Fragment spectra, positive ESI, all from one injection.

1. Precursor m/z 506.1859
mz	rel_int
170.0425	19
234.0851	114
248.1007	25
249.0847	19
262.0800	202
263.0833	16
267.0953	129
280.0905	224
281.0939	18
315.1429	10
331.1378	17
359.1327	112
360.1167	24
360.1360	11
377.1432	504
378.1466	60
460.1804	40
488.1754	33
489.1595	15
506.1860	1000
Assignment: Ion C20H29N5NaO9+, likely [M+Na]+ of C20H29N5O9; structure open. Another ion of the same compound would help confirm this. Retention 2.5 min.
Peaks: 506.1860 = C20H29N5NaO9+ (precursor) | 488.1754 = C20H27N5NaO8+ (H2O lost) | 460.1804 = C19H27N5NaO7+ (CH2O2 lost) | 377.1432 = C15H22N4NaO6+ (C5H7NO3 lost) | 234.0851 = C9H13N3NaO3+

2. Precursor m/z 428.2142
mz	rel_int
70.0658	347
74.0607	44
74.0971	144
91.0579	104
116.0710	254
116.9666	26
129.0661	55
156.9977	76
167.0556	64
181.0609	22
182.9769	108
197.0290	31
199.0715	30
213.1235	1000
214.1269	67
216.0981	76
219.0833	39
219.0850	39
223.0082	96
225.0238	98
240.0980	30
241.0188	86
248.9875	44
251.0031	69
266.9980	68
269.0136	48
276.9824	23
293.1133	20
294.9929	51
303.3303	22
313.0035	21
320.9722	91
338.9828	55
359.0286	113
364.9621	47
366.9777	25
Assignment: Ion C18H30N5O7+, likely [M+H]+ of C18H29N5O7; structure open. Likely class: Polypeptides. Retention 2.5 min.
Peaks: 216.0981 = C8H14N3O4+ | 213.1235 = C10H17N2O3+ | 167.0556 = C5H11O6+ | 129.0661 = C5H9N2O2+ | 116.0710 = C5H10NO2+ | 74.0971 = C4H12N+ | 74.0607 = C3H8NO+ | 70.0658 = C4H8N+

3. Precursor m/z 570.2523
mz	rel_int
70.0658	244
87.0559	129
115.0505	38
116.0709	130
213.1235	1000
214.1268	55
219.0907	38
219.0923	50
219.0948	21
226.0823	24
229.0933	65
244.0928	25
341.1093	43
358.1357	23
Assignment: Ion C23H36N7O10+, likely [M+H]+ of C23H35N7O10; structure open. Retention 2.6 min.
Peaks: 219.0923 = C15H11N2+ | 213.1235 = C10H17N2O3+ | 116.0709 = C5H10NO2+ | 87.0559 = C3H7N2O+ | 70.0658 = C4H8N+

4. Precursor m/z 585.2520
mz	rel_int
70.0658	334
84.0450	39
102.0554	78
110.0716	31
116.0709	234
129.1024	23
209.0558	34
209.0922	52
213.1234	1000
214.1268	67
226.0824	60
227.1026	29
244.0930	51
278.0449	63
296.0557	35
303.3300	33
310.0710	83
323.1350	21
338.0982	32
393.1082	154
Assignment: Ion C24H37N6O11+, likely [M+H]+ of C24H36N6O11; structure open. Retention 2.7 min.
Chance of each structure for C24H36N6O11 [M+H]+: NC(=O)CC(NC(=O)C(N)CCC(=O)O)C(=O)NC(CCC(=O)O)C(=O)N1CCCC1C(=O)N1CCCC1C(=O)O (in silico) (20%) | none of these (80%)
Peaks: 393.1082 = C21H17N2O6+ (C3H20N4O5 lost) | 244.0930 = C9H14N3O5+ | 226.0824 = C9H12N3O4+ | 213.1234 = C10H17N2O3+ | 209.0922 = C10H13N2O3+ | 116.0709 = C5H10NO2+ | 102.0554 = C4H8NO2+ | 70.0658 = C4H8N+

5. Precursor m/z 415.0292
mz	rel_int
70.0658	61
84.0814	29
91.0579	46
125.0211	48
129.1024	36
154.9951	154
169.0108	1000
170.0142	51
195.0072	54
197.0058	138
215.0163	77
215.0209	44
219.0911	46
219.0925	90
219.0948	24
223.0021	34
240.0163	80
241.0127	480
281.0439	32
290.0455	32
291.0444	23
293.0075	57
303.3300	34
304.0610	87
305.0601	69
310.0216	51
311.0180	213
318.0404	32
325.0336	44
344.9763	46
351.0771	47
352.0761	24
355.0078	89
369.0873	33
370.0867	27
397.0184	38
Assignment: Not annotated. Retention 2.8 min.

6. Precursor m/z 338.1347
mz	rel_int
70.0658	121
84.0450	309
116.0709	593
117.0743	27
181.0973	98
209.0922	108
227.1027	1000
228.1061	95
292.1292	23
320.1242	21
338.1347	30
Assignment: Ion formula C15H20N3O6+; adduct and structure open. Retention 2.8 min.
Peaks: 338.1347 = C15H20N3O6+ (precursor) | 227.1027 = C10H15N2O4+ (C5H5NO2 lost) | 209.0922 = C10H13N2O3+ (C5H7NO3 lost) | 181.0973 = C9H13N2O2+ (C6H7NO4 lost) | 116.0709 = C5H10NO2+ | 84.0450 = C4H6NO+ | 70.0658 = C4H8N+

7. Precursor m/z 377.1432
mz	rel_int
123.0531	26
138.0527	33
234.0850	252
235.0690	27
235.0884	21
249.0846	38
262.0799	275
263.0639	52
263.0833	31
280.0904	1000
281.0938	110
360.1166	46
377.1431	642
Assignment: Ion C15H22N4NaO6+, likely [M+Na]+ of C15H22N4O6; structure open. Likely class: Polypeptides. Retention 2.9 min.
Chance of each structure for C15H22N4O6 [M+Na]+: NC(=O)CCC(NC(=O)C1CCC(=O)N1)C(=O)N1CCCC1C(=O)O (in silico) (19%) | none of these (81%)
Peaks: 377.1431 = C15H22N4NaO6+ (precursor) | 360.1166 = C15H19N3NaO6+ (NH3 lost) | 280.0904 = C10H15N3NaO5+ (C5H7NO lost) | 263.0639 = C10H12N2NaO5+ (C5H10N2O lost) | 262.0799 = C10H13N3NaO4+ (C5H9NO2 lost) | 234.0850 = C9H13N3NaO3+ (C6H9NO3 lost)

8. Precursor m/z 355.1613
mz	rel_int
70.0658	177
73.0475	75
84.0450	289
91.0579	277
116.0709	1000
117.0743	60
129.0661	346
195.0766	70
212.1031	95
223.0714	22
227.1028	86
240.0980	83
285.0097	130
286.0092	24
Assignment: Ion C15H23N4O6+, likely [M+H]+ of C15H22N4O6; structure open. Retention 2.9 min.
Chance of each structure for C15H22N4O6 [M+H]+: NC(=O)CCC(NC(=O)C1CCC(=O)N1)C(=O)N1CCCC1C(=O)O (in silico) (11%) | none of these (89%)
Peaks: 240.0980 = C10H14N3O4+ (C5H9NO2 lost) | 227.1028 = C10H15N2O4+ (C5H8N2O2 lost) | 212.1031 = C9H14N3O3+ (C6H9NO3 lost) | 195.0766 = C9H11N2O3+ (C6H12N2O3 lost) | 129.0661 = C5H9N2O2+ | 116.0709 = C5H10NO2+ | 84.0450 = C4H6NO+ | 70.0658 = C4H8N+

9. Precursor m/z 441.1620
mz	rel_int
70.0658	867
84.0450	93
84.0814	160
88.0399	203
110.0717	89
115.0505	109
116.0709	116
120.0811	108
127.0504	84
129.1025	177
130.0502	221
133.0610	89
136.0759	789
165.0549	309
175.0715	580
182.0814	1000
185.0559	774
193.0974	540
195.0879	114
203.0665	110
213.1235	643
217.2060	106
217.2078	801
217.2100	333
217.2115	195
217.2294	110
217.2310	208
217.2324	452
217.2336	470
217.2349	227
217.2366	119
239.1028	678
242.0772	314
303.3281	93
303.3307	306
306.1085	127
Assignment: Ion C18H25N4O9+, likely [M+H]+ of C18H24N4O9; structure open. Retention 3.0 min.
Peaks: 306.1085 = C14H16N3O5+ (C4H9NO4 lost) | 242.0772 = C9H12N3O5+ (C9H13NO4 lost) | 239.1028 = C11H15N2O4+ | 213.1235 = C10H17N2O3+ | 203.0665 = C7H11N2O5+ | 193.0974 = C10H13N2O2+ | 185.0559 = C7H9N2O4+ | 182.0814 = C9H12NO3+ | 175.0715 = C6H11N2O4+ | 165.0549 = C9H9O3+ | 136.0759 = C8H10NO+ | 133.0610 = C4H9N2O3+ | 130.0502 = C5H8NO3+ | 129.1025 = C6H13N2O+ | 127.0504 = C5H7N2O2+ | 120.0811 = C8H10N+ | 116.0709 = C5H10NO2+ | 115.0505 = C4H7N2O2+ | 110.0717 = C5H8N3+ | 88.0399 = C3H6NO2+ | 84.0814 = C5H10N+ | 84.0450 = C4H6NO+ | 70.0658 = C4H8N+

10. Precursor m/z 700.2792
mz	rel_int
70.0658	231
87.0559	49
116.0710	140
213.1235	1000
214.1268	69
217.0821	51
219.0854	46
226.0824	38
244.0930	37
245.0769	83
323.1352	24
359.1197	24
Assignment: Ion formula C28H42N7O14+; adduct and structure open. Retention 3.0 min.
Peaks: 245.0769 = C9H13N2O6+ | 217.0821 = C8H13N2O5+ | 213.1235 = C10H17N2O3+ | 116.0710 = C5H10NO2+ | 87.0559 = C3H7N2O+ | 70.0658 = C4H8N+

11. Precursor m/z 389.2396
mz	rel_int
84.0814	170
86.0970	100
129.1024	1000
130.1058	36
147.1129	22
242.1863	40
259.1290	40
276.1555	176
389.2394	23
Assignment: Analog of H-Lys-Leu-OH (CC(C)CC(NC(=O)C(N)CCCCN)C(=O)O); mass difference +129.0426, +C5H7NO3. So [M+H]+ of C17H32N4O6. The link is tentative. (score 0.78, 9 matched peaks). Retention 3.9 min.
Peaks: 389.2394 = C17H33N4O6+ (precursor) | 276.1555 = C11H22N3O5+ (C6H11NO lost) | 259.1290 = C11H19N2O5+ (C6H14N2O lost) | 242.1863 = C12H24N3O2+ (C5H9NO4 lost) | 147.1129 = C6H15N2O2+ | 129.1024 = C6H13N2O+ | 86.0970 = C5H12N+ | 84.0814 = C5H10N+

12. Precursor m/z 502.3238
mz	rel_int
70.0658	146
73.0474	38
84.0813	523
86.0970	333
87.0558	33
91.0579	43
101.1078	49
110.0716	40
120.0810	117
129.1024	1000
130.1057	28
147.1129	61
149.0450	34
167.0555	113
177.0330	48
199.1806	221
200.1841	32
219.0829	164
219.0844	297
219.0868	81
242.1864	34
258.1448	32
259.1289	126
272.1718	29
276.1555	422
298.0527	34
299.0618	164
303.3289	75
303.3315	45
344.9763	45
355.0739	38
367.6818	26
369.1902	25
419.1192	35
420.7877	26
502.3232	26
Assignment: Ion C23H44N5O7+, likely [M+H]+ of C23H43N5O7; structure open. Retention 4.0 min.
Peaks: 502.3232 = C23H44N5O7+ (precursor) | 276.1555 = C11H22N3O5+ | 259.1289 = C11H19N2O5+ | 219.0868 = C9H15O6+ | 199.1806 = C11H23N2O+ | 167.0555 = C5H11O6+ | 147.1129 = C6H15N2O2+ | 129.1024 = C6H13N2O+ | 120.0810 = C8H10N+ | 101.1078 = C5H13N2+ | 86.0970 = C5H12N+ | 84.0813 = C5H10N+ | 70.0658 = C4H8N+

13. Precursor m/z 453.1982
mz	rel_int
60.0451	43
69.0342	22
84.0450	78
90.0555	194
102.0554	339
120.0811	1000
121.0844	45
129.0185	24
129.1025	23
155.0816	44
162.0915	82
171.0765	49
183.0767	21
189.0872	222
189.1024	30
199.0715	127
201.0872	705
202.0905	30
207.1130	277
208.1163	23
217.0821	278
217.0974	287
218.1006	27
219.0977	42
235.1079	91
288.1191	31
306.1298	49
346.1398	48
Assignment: Ion C20H29N4O8+, likely [M+H]+ of C20H28N4O8; structure open. Retention 4.3 min.
Chance of each structure for C20H28N4O8 [M+H]+: CC(NC(=O)C(CCC(=O)O)NC(=O)C(CO)NC(=O)C(N)Cc1ccccc1)C(=O)O (in silico) (15%) | none of these (85%)
Peaks: 346.1398 = C17H20N3O5+ (C3H9NO3 lost) | 306.1298 = C11H20N3O7+ (C9H9NO lost) | 235.1079 = C12H15N2O3+ | 219.0977 = C8H15N2O5+ | 217.0974 = C12H13N2O2+ | 217.0821 = C8H13N2O5+ | 207.1130 = C11H15N2O2+ | 201.0872 = C8H13N2O4+ | 199.0715 = C8H11N2O4+ | 189.0872 = C7H13N2O4+ | 171.0765 = C7H11N2O3+ | 162.0915 = C10H12NO+ | 155.0816 = C7H11N2O2+ | 120.0811 = C8H10N+ | 102.0554 = C4H8NO2+ | 90.0555 = C3H8NO2+ | 84.0450 = C4H6NO+ | 60.0451 = C2H6NO+

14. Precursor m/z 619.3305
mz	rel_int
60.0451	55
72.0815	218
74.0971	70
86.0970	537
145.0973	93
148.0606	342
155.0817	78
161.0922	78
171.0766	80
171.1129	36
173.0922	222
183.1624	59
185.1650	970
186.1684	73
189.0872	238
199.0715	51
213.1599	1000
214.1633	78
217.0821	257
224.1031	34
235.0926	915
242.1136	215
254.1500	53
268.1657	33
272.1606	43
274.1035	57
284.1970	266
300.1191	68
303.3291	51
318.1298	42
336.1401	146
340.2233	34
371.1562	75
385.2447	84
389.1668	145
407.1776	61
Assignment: Ion C26H47N6O11+, likely [M+H]+ of C26H46N6O11; structure open. Likely class: Polypeptides. Retention 4.5 min.
Peaks: 407.1776 = C15H27N4O9+ | 389.1668 = C15H25N4O8+ | 300.1191 = C12H18N3O6+ | 284.1970 = C14H26N3O3+ | 274.1035 = C10H16N3O6+ | 272.1606 = C12H22N3O4+ | 254.1500 = C12H20N3O3+ | 242.1136 = C10H16N3O4+ | 235.0926 = C8H15N2O6+ | 217.0821 = C8H13N2O5+ | 213.1599 = C11H21N2O2+ | 199.0715 = C8H11N2O4+ | 189.0872 = C7H13N2O4+ | 185.1650 = C10H21N2O+ | 173.0922 = C7H13N2O3+ | 171.0766 = C7H11N2O3+ | 161.0922 = C6H13N2O3+ | 155.0817 = C7H11N2O2+ | 148.0606 = C5H10NO4+ | 145.0973 = C6H13N2O2+ | 86.0970 = C5H12N+ | 74.0971 = C4H12N+ | 72.0815 = C4H10N+ | 60.0451 = C2H6NO+

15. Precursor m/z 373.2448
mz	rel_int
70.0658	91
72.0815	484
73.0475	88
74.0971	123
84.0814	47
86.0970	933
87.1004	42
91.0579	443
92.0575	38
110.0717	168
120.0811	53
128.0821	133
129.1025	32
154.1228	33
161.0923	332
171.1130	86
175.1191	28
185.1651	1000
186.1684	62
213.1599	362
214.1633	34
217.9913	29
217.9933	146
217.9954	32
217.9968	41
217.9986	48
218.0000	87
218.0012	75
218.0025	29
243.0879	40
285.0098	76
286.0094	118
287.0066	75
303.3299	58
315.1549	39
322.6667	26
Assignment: Ion C17H33N4O5+, likely [M+H]+ of C17H32N4O5; structure open. Retention 4.8 min.
Chance of each structure for C17H32N4O5 [M+H]+: CCC(C)C(NC(=O)C(N)C(C)C)C(=O)NC(C)C(=O)NC(C)C(=O)O (in silico) (15%) | none of these (85%)
Peaks: 213.1599 = C11H21N2O2+ (C6H12N2O3 lost) | 185.1651 = C10H21N2O+ (C7H12N2O4 lost) | 171.1130 = C8H15N2O2+ | 161.0923 = C6H13N2O3+ | 128.0821 = C5H10N3O+ | 120.0811 = C8H10N+ | 110.0717 = C5H8N3+ | 86.0970 = C5H12N+ | 84.0814 = C5H10N+ | 74.0971 = C4H12N+ | 72.0815 = C4H10N+ | 70.0658 = C4H8N+

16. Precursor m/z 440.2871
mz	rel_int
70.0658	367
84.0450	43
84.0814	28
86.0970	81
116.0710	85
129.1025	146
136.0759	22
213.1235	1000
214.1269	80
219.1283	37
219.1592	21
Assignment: Ion C21H38N5O5+, likely [M+H]+ of C21H37N5O5; structure open. Retention 4.8 min.
Chance of each structure for C21H37N5O5 [M+H]+: CC(C)C(NC(=O)C(N)CCCCN)C(=O)N1CCCC1C(=O)N1CCCC1C(=O)O (in silico) (16%) | none of these (84%)
Peaks: 213.1235 = C10H17N2O3+ | 129.1025 = C6H13N2O+ | 116.0710 = C5H10NO2+ | 86.0970 = C5H12N+ | 84.0450 = C4H6NO+ | 70.0658 = C4H8N+

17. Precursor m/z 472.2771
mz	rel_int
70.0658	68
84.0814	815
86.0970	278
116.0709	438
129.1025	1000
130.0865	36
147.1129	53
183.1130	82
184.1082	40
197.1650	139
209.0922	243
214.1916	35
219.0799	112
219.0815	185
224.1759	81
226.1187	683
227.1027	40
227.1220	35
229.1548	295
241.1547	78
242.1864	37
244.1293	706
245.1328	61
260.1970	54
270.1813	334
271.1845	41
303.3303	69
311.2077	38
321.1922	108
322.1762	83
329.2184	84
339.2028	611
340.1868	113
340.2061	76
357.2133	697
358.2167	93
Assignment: Ion C21H38N5O7+, likely [M+H]+ of C21H37N5O7; structure open. Retention 5.2 min.
Peaks: 357.2133 = C16H29N4O5+ (C5H9NO2 lost) | 340.1868 = C16H26N3O5+ (C5H12N2O2 lost) | 339.2028 = C16H27N4O4+ (C5H11NO3 lost) | 329.2184 = C15H29N4O4+ (C6H9NO3 lost) | 322.1762 = C16H24N3O4+ (C5H14N2O3 lost) | 270.1813 = C13H24N3O3+ | 260.1970 = C12H26N3O3+ | 244.1293 = C10H18N3O4+ | 241.1547 = C12H21N2O3+ | 229.1548 = C11H21N2O3+ | 226.1187 = C10H16N3O3+ | 224.1759 = C12H22N3O+ | 219.0815 = C16H11O+ | 219.0799 = C14H9N3+• | 209.0922 = C10H13N2O3+ | 197.1650 = C11H21N2O+ | 183.1130 = C9H15N2O2+ | 147.1129 = C6H15N2O2+ | 129.1025 = C6H13N2O+ | 116.0709 = C5H10NO2+ | 86.0970 = C5H12N+ | 84.0814 = C5H10N+ | 70.0658 = C4H8N+

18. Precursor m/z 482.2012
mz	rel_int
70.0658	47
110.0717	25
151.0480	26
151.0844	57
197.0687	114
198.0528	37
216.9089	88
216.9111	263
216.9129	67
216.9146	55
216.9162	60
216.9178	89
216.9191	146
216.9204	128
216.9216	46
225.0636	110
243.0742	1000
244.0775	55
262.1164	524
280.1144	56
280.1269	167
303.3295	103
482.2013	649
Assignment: Ion C22H29N5NaO6+, likely [M+Na]+ of C22H29N5O6; structure open. Retention 5.6 min.
Chance of each structure for C22H29N5O6 [M+Na]+: NCCCCC(NC(=O)C1CCC(=O)N1)C(=O)NC(Cc1c[nH]c2ccc(O)cc12)C(=O)O (in silico) (22%) | none of these (78%)
Peaks: 482.2013 = C22H29N5NaO6+ (precursor) | 243.0742 = C11H12N2NaO3+ | 197.0687 = C10H10N2NaO+ | 151.0844 = C6H12N2NaO+ | 70.0658 = C4H8N+

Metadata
Sample origin: Vipera
Acquired on: Q Exactive HF
Preparation in this study: Venom samples analysed native or reduced with TCEP; top-down LC-MS/MS on Q Exactive HF.
Material: venom
Treatment: native (not reduced)
Project: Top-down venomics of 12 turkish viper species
